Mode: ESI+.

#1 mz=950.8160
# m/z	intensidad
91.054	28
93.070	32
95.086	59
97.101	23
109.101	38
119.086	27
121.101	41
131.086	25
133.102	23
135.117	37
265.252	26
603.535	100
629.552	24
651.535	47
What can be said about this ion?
[M+NH4]+ of TG 58:7, C61H104O6 (rule-based lipid annotation). Only the total of carbons and double bonds is known. Observed at 70.4 min.
Peak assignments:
- 91.054 C7H7+
- 93.070 C7H9+
- 95.086 C7H11+
- 97.101 C7H13+
- 109.101 C8H13+
- 119.086 C9H11+
- 121.101 C9H13+
- 131.086 C10H11+
- 133.102 C10H13+
- 135.117 C10H15+
- 265.252 C18H33O+
- 603.535 C39H71O4+
- 629.552 C41H73O4+
- 651.535 C43H71O4+

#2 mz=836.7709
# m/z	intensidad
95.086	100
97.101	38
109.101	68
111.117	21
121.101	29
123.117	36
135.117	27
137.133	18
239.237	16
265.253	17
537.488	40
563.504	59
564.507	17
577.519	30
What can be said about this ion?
triacylglycerol; TG 49:1; C52H98O6; [M+NH4]+. Only the total of carbons and double bonds is known. Observed at 70.4 min.
Peak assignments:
- 95.086 C7H11+
- 97.101 C7H13+
- 109.101 C8H13+
- 111.117 C8H15+
- 121.101 C9H13+
- 123.117 C9H15+
- 135.117 C10H15+
- 137.133 C10H17+
- 239.237 C16H31O+
- 265.253 C18H33O+
- 537.488 C34H65O4+
- 563.504 C36H67O4+
- 577.519 C37H69O4+

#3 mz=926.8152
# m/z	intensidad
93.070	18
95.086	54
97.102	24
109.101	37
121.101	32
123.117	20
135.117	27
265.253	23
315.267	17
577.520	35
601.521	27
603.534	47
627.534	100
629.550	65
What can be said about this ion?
Level 3: TG 56:5 | C59H104O6 | [M+NH4]+. Sum composition; the individual chains are not resolved. Observed at 70.6 min.
Peak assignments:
- 93.070 C7H9+
- 95.086 C7H11+
- 97.102 C7H13+
- 109.101 C8H13+
- 121.101 C9H13+
- 123.117 C9H15+
- 135.117 C10H15+
- 265.253 C18H33O+
- 577.520 C37H69O4+
- 601.521 C39H69O4+
- 603.534 C39H71O4+
- 627.534 C41H71O4+
- 629.550 C41H73O4+

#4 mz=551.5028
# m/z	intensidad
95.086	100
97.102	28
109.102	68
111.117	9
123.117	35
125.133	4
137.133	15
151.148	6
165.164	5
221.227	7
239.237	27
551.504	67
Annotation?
The ion is C35H67O4+. Observed at 70.8 min.
Peak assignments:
- 95.086 C7H11+
- 97.102 C7H13+
- 109.102 C8H13+
- 111.117 C8H15+
- 123.117 C9H15+
- 137.133 C10H17+
- 151.148 C11H19+
- 165.164 C12H21+
- 221.227 C16H29+
- 239.237 C16H31O+
- 551.504 C35H67O4+ precursor

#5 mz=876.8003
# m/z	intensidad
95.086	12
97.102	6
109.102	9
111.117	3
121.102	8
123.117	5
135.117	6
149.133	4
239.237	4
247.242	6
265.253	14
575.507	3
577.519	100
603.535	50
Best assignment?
[M+NH4]+ of TG 52:2, C55H102O6 (rule-based lipid annotation). Observed at 70.9 min.
Peak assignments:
- 95.086 C7H11+
- 97.102 C7H13+
- 109.102 C8H13+
- 121.102 C9H13+
- 123.117 C9H15+
- 135.117 C10H15+
- 149.133 C11H17+
- 239.237 C16H31O+
- 247.242 C18H31+
- 265.253 C18H33O+
- 577.519 C37H69O4+
- 603.535 C39H71O4+

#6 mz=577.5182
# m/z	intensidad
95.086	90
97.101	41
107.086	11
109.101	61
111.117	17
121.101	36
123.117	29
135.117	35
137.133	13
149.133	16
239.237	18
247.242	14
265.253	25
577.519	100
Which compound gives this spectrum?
The ion is C37H69O4+. Observed at 71.0 min.
Peak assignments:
- 95.086 C7H11+
- 97.101 C7H13+
- 107.086 C8H11+
- 109.101 C8H13+
- 111.117 C8H15+
- 121.101 C9H13+
- 123.117 C9H15+
- 135.117 C10H15+
- 137.133 C10H17+
- 149.133 C11H17+
- 239.237 C16H31O+
- 247.242 C18H31+
- 265.253 C18H33O+
- 577.519 C37H69O4+ precursor

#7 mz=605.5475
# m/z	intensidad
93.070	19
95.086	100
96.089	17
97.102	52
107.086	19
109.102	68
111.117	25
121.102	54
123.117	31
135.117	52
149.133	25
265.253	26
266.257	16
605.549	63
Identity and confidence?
Likely formula C39H74O5 ([M+H-H2O]+, ion C39H73O4+). Class: Glycerolipids. Observed at 71.1 min.
Peak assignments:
- 93.070 C7H9+
- 95.086 C7H11+
- 97.102 C7H13+
- 107.086 C8H11+
- 109.102 C8H13+
- 111.117 C8H15+
- 121.102 C9H13+
- 123.117 C9H15+
- 135.117 C10H15+
- 149.133 C11H17+
- 265.253 C18H33O+
- 605.549 C39H73O4+ precursor

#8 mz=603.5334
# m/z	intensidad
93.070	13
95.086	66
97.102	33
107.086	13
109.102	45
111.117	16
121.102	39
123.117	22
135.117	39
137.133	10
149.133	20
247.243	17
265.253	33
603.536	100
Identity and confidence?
The ion is C39H71O4+. Observed at 71.2 min.
Peak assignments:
- 93.070 C7H9+
- 95.086 C7H11+
- 97.102 C7H13+
- 107.086 C8H11+
- 109.102 C8H13+
- 111.117 C8H15+
- 121.102 C9H13+
- 123.117 C9H15+
- 135.117 C10H15+
- 137.133 C10H17+
- 149.133 C11H17+
- 247.243 C18H31+
- 265.253 C18H33O+
- 603.536 C39H71O4+ precursor

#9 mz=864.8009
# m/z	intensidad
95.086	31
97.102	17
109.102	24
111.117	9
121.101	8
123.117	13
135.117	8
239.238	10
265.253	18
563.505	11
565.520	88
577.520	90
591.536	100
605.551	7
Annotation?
Level 3: TG 51:1 | C54H102O6 | [M+NH4]+. Observed at 71.2 min.
Peak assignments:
- 95.086 C7H11+
- 97.102 C7H13+
- 109.102 C8H13+
- 111.117 C8H15+
- 121.101 C9H13+
- 123.117 C9H15+
- 135.117 C10H15+
- 239.238 C16H31O+
- 265.253 C18H33O+
- 563.505 C36H67O4+
- 565.520 C36H69O4+
- 577.520 C37H69O4+
- 591.536 C38H71O4+
- 605.551 C39H73O4+

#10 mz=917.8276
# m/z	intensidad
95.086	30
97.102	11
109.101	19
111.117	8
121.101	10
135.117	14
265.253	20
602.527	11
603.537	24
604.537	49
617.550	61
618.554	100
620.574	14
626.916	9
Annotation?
Tentative composition C57H109N2O6+. Another ion of the same compound would help confirm this. Observed at 71.2 min.
Peak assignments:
- 95.086 C7H11+
- 97.102 C7H13+
- 109.101 C8H13+
- 111.117 C8H15+
- 121.101 C9H13+
- 135.117 C10H15+
- 265.253 C18H33O+
- 602.527 C39H70O4+•
- 603.537 C39H71O4+

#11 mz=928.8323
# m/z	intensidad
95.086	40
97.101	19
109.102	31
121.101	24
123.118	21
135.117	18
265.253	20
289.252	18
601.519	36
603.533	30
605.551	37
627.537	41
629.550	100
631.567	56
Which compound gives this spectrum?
Level 3: TG 56:4 | C59H106O6 | [M+NH4]+. Observed at 71.3 min.
Peak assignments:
- 95.086 C7H11+
- 97.101 C7H13+
- 109.102 C8H13+
- 121.101 C9H13+
- 123.118 C9H15+
- 135.117 C10H15+
- 265.253 C18H33O+
- 289.252 C20H33O+
- 601.519 C39H69O4+
- 605.551 C39H73O4+
- 627.537 C41H71O4+
- 629.550 C41H73O4+
- 631.567 C41H75O4+

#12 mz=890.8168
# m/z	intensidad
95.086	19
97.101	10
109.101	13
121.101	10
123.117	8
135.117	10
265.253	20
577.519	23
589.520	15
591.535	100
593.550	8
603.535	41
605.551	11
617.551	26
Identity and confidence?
triacylglycerol; TG 53:2; C56H104O6; [M+NH4]+. Only the total of carbons and double bonds is known. Observed at 71.4 min.
Peak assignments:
- 95.086 C7H11+
- 97.101 C7H13+
- 109.101 C8H13+
- 121.101 C9H13+
- 123.117 C9H15+
- 135.117 C10H15+
- 265.253 C18H33O+
- 577.519 C37H69O4+
- 589.520 C38H69O4+
- 591.535 C38H71O4+
- 593.550 C38H73O4+
- 603.535 C39H71O4+
- 605.551 C39H73O4+
- 617.551 C40H73O4+

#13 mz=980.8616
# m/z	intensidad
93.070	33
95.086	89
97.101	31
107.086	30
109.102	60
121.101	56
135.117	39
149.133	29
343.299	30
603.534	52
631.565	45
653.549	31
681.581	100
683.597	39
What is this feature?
Level 3: TG 60:6 | C63H110O6 | [M+NH4]+. Observed at 71.4 min.
Peak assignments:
- 93.070 C7H9+
- 95.086 C7H11+
- 97.101 C7H13+
- 107.086 C8H11+
- 109.102 C8H13+
- 121.101 C9H13+
- 135.117 C10H15+
- 149.133 C11H17+
- 343.299 C24H39O+
- 603.534 C39H71O4+
- 631.565 C41H75O4+
- 653.549 C43H73O4+
- 681.581 C45H77O4+
- 683.597 C45H79O4+

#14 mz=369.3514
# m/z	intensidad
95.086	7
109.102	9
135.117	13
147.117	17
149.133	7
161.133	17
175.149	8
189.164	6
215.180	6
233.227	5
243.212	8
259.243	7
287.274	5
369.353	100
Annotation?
The ion is C27H45+. Observed at 71.5 min.
Peak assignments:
- 95.086 C7H11+
- 109.102 C8H13+
- 135.117 C10H15+
- 147.117 C11H15+
- 149.133 C11H17+
- 161.133 C12H17+
- 175.149 C13H19+
- 189.164 C14H21+
- 215.180 C16H23+
- 233.227 C17H29+
- 243.212 C18H27+
- 259.243 C19H31+
- 287.274 C21H35+
- 369.353 C27H45+ precursor

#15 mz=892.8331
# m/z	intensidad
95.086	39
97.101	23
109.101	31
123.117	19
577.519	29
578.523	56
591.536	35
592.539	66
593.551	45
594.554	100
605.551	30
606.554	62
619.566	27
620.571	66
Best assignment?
triacylglycerol; TG 53:1; C56H106O6; [M+NH4]+. Only the total of carbons and double bonds is known. Observed at 71.9 min.
Peak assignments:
- 95.086 C7H11+
- 97.101 C7H13+
- 109.101 C8H13+
- 123.117 C9H15+
- 577.519 C37H69O4+
- 591.536 C38H71O4+
- 593.551 C38H73O4+
- 605.551 C39H73O4+
- 619.566 C40H75O4+

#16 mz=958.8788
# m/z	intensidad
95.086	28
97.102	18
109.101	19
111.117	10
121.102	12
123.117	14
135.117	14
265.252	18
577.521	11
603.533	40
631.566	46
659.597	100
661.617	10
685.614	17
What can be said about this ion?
Lipid: TG 58:3 (C61H112O6, [M+NH4]+). Only the total of carbons and double bonds is known. Observed at 72.3 min.
Peak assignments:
- 95.086 C7H11+
- 97.102 C7H13+
- 109.101 C8H13+
- 111.117 C8H15+
- 121.102 C9H13+
- 123.117 C9H15+
- 135.117 C10H15+
- 265.252 C18H33O+
- 577.521 C37H69O4+
- 603.533 C39H71O4+
- 631.566 C41H75O4+
- 659.597 C43H79O4+
- 661.617 C43H81O4+
- 685.614 C45H81O4+

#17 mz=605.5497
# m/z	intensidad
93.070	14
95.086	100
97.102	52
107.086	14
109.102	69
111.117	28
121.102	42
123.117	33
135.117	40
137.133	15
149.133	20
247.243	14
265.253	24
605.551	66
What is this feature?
Likely formula C39H74O5 ([M+H-H2O]+, ion C39H73O4+). Observed at 72.4 min.
Peak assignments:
- 93.070 C7H9+
- 95.086 C7H11+
- 97.102 C7H13+
- 107.086 C8H11+
- 109.102 C8H13+
- 111.117 C8H15+
- 121.102 C9H13+
- 123.117 C9H15+
- 135.117 C10H15+
- 137.133 C10H17+
- 149.133 C11H17+
- 247.243 C18H31+
- 265.253 C18H33O+
- 605.551 C39H73O4+ precursor

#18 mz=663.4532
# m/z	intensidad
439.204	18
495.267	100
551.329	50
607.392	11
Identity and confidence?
Level 2: Tris(2,4-di-tert-butylphenyl)phosphate | C42H63O4P | [M+H]+ | CC(C)(C)c1ccc(OP(=O)(Oc2ccc(C(C)(C)C)cc2C(C)(C)C)Oc2ccc(C(C)(C)C)cc2C(C)(C)C)c(C(C)(C)C)c1. Observed at 72.4 min.
Peak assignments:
- 439.204 C26H32O4P+
- 495.267 C30H40O4P+
- 551.329 C34H48O4P+
- 607.392 C38H56O4P+

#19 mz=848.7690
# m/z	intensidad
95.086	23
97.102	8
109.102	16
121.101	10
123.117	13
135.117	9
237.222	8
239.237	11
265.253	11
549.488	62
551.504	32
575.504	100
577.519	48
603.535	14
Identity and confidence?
triacylglycerol; TG 50:2; C53H98O6; [M+NH4]+. Only the total of carbons and double bonds is known. Observed at 72.6 min.
Peak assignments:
- 95.086 C7H11+
- 97.102 C7H13+
- 109.102 C8H13+
- 121.101 C9H13+
- 123.117 C9H15+
- 135.117 C10H15+
- 237.222 C16H29O+
- 239.237 C16H31O+
- 265.253 C18H33O+
- 549.488 C35H65O4+
- 551.504 C35H67O4+
- 575.504 C37H67O4+
- 577.519 C37H69O4+
- 603.535 C39H71O4+

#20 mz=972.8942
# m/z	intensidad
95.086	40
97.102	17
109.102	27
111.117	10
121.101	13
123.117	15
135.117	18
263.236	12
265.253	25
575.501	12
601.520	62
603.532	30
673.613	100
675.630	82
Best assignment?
Level 3: TG 59:3 | C62H114O6 | [M+NH4]+. Sum composition; the individual chains are not resolved. Observed at 72.8 min.
Peak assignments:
- 95.086 C7H11+
- 97.102 C7H13+
- 109.102 C8H13+
- 111.117 C8H15+
- 121.101 C9H13+
- 123.117 C9H15+
- 135.117 C10H15+
- 263.236 C18H31O+
- 265.253 C18H33O+
- 601.520 C39H69O4+
- 673.613 C44H81O4+
- 675.630 C44H83O4+

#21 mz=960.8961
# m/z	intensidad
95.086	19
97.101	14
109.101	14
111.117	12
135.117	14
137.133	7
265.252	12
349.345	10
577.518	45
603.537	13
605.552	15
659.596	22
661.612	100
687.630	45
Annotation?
Lipid: TG 58:2 (C61H114O6, [M+NH4]+). Only the total of carbons and double bonds is known. Observed at 72.9 min.
Peak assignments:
- 95.086 C7H11+
- 97.101 C7H13+
- 109.101 C8H13+
- 111.117 C8H15+
- 135.117 C10H15+
- 137.133 C10H17+
- 265.252 C18H33O+
- 577.518 C37H69O4+
- 603.537 C39H71O4+
- 605.552 C39H73O4+
- 659.596 C43H79O4+
- 661.612 C43H81O4+
- 687.630 C45H83O4+

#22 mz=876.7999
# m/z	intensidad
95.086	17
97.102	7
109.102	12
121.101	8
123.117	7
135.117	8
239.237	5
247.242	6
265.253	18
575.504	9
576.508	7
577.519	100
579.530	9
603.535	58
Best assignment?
[M+NH4]+ of TG 52:2, C55H102O6 (rule-based lipid annotation). Observed at 73.0 min.
Peak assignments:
- 95.086 C7H11+
- 97.102 C7H13+
- 109.102 C8H13+
- 121.101 C9H13+
- 123.117 C9H15+
- 135.117 C10H15+
- 239.237 C16H31O+
- 247.242 C18H31+
- 265.253 C18H33O+
- 575.504 C37H67O4+
- 577.519 C37H69O4+
- 603.535 C39H71O4+

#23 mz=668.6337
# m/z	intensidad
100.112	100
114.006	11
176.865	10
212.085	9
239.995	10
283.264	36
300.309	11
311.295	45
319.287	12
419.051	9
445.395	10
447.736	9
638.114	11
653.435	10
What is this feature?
Tentative composition C45H82NO2+. Observed at 73.2 min.
Peak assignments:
- 283.264 C18H35O2+
- 311.295 C20H39O2+
- 319.287 C21H37NO+•

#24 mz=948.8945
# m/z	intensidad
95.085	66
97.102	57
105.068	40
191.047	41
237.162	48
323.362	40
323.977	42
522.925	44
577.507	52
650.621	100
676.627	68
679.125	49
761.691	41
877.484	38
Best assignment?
The ion is C60H118NO6+. Observed at 73.3 min.
Peak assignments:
- 95.085 C7H11+
- 97.102 C7H13+
- 577.507 C36H67NO4+•
- 676.627 C43H82NO4+
- 761.691 C48H91NO5+•

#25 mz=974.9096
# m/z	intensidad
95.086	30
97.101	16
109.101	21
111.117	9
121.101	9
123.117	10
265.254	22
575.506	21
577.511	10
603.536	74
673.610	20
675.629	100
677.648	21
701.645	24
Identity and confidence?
Lipid: TG 59:2 (C62H116O6, [M+NH4]+). Only the total of carbons and double bonds is known. Observed at 73.3 min.
Peak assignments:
- 95.086 C7H11+
- 97.101 C7H13+
- 109.101 C8H13+
- 111.117 C8H15+
- 121.101 C9H13+
- 123.117 C9H15+
- 265.254 C18H33O+
- 575.506 C37H67O4+
- 603.536 C39H71O4+
- 675.629 C44H83O4+
- 677.648 C44H85O4+
- 701.645 C46H85O4+

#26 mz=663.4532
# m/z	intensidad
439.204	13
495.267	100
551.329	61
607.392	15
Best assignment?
Neutral formula C42H63O4P ([M+H]+); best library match Tris(2,4-di-tert-butylphenyl)phosphate, SMILES CC(C)(C)c1ccc(OP(=O)(Oc2ccc(C(C)(C)C)cc2C(C)(C)C)Oc2ccc(C(C)(C)C)cc2C(C)(C)C)c(C(C)(C)C)c1. No standard was run, so an isomer is possible. Observed at 73.5 min.
Peak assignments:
- 439.204 C26H32O4P+
- 495.267 C30H40O4P+
- 551.329 C34H48O4P+
- 607.392 C38H56O4P+

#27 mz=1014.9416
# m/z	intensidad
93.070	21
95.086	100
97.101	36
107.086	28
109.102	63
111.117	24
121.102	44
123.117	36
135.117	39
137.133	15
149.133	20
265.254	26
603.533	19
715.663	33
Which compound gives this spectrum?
Lipid: TG 62:3 (C65H120O6, [M+NH4]+). Observed at 73.5 min.
Peak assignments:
- 93.070 C7H9+
- 95.086 C7H11+
- 97.101 C7H13+
- 107.086 C8H11+
- 109.102 C8H13+
- 111.117 C8H15+
- 121.102 C9H13+
- 123.117 C9H15+
- 135.117 C10H15+
- 137.133 C10H17+
- 149.133 C11H17+
- 265.254 C18H33O+
- 603.533 C39H71O4+
- 715.663 C47H87O4+

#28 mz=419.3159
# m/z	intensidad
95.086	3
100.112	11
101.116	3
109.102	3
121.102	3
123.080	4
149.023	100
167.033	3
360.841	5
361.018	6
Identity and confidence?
Likely formula C26H42O4 ([M+H]+, ion C26H43O4+). Observed at 73.6 min.
Peak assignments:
- 123.080 C8H11O+
- 149.023 C8H5O3+
Structure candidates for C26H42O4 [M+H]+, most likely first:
- Diisononyl phthalate, CC(C)CCCCCCOC(=O)c1ccccc1C(=O)OCCCCCCC(C)C (0.30)
- Octyl decyl phthalate, CCCCCCCCCCOC(=O)c1ccccc1C(=O)OCCCCCCCC (0.04)
- Dinonyl phthalate, CCCCCCCCCOC(=O)c1ccccc1C(=O)OCCCCCCCCC (0.03)
- not listed (0.63)

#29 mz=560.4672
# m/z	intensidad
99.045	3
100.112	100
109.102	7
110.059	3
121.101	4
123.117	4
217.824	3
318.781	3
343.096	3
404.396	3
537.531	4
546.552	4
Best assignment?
The ion is C35H62NO4+. Observed at 73.6 min.
Peak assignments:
- 100.112 C6H14N+
- 109.102 C8H13+

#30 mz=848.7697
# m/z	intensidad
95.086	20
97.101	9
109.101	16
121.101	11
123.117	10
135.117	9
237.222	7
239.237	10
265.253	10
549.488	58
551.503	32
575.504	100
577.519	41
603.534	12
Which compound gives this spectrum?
Level 3: TG 50:2 | C53H98O6 | [M+NH4]+. Sum composition; the individual chains are not resolved. Observed at 73.7 min.
Peak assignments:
- 95.086 C7H11+
- 97.101 C7H13+
- 109.101 C8H13+
- 121.101 C9H13+
- 123.117 C9H15+
- 135.117 C10H15+
- 237.222 C16H29O+
- 239.237 C16H31O+
- 265.253 C18H33O+
- 549.488 C35H65O4+
- 551.503 C35H67O4+
- 575.504 C37H67O4+
- 577.519 C37H69O4+
- 603.534 C39H71O4+

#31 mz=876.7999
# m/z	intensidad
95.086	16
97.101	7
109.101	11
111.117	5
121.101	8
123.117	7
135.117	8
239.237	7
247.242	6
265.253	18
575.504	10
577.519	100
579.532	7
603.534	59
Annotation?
[M+NH4]+ of TG 52:2, C55H102O6 (rule-based lipid annotation). Observed at 74.0 min.
Peak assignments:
- 95.086 C7H11+
- 97.101 C7H13+
- 109.101 C8H13+
- 111.117 C8H15+
- 121.101 C9H13+
- 123.117 C9H15+
- 135.117 C10H15+
- 239.237 C16H31O+
- 247.242 C18H31+
- 265.253 C18H33O+
- 575.504 C37H67O4+
- 577.519 C37H69O4+
- 603.534 C39H71O4+

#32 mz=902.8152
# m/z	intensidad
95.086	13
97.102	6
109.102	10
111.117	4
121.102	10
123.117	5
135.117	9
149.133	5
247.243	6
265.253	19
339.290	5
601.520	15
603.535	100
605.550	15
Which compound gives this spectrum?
[M+NH4]+ of TG 54:3, C57H104O6 (rule-based lipid annotation). Only the total of carbons and double bonds is known. Observed at 74.1 min.
Peak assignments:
- 95.086 C7H11+
- 97.102 C7H13+
- 109.102 C8H13+
- 111.117 C8H15+
- 121.102 C9H13+
- 123.117 C9H15+
- 135.117 C10H15+
- 149.133 C11H17+
- 247.243 C18H31+
- 265.253 C18H33O+
- 339.290 C21H39O3+
- 601.520 C39H69O4+
- 603.535 C39H71O4+
- 605.550 C39H73O4+

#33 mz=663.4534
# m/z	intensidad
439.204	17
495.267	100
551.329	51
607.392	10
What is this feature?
Neutral formula C42H63O4P ([M+H]+); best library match Tris(2,4-di-tert-butylphenyl)phosphate, SMILES CC(C)(C)c1ccc(OP(=O)(Oc2ccc(C(C)(C)C)cc2C(C)(C)C)Oc2ccc(C(C)(C)C)cc2C(C)(C)C)c(C(C)(C)C)c1. Observed at 74.6 min.
Peak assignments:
- 439.204 C26H32O4P+
- 495.267 C30H40O4P+
- 551.329 C34H48O4P+
- 607.392 C38H56O4P+

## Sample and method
Source: Mus musculus
Mass spectrometer: LTQ Orbitrap Velos Pro
Time: 2 days
Material: lung
Method: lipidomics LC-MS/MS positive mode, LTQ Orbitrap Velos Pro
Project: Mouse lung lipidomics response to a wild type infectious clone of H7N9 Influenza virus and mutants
Tags: omics, lipidomics, H7N9
MassIVE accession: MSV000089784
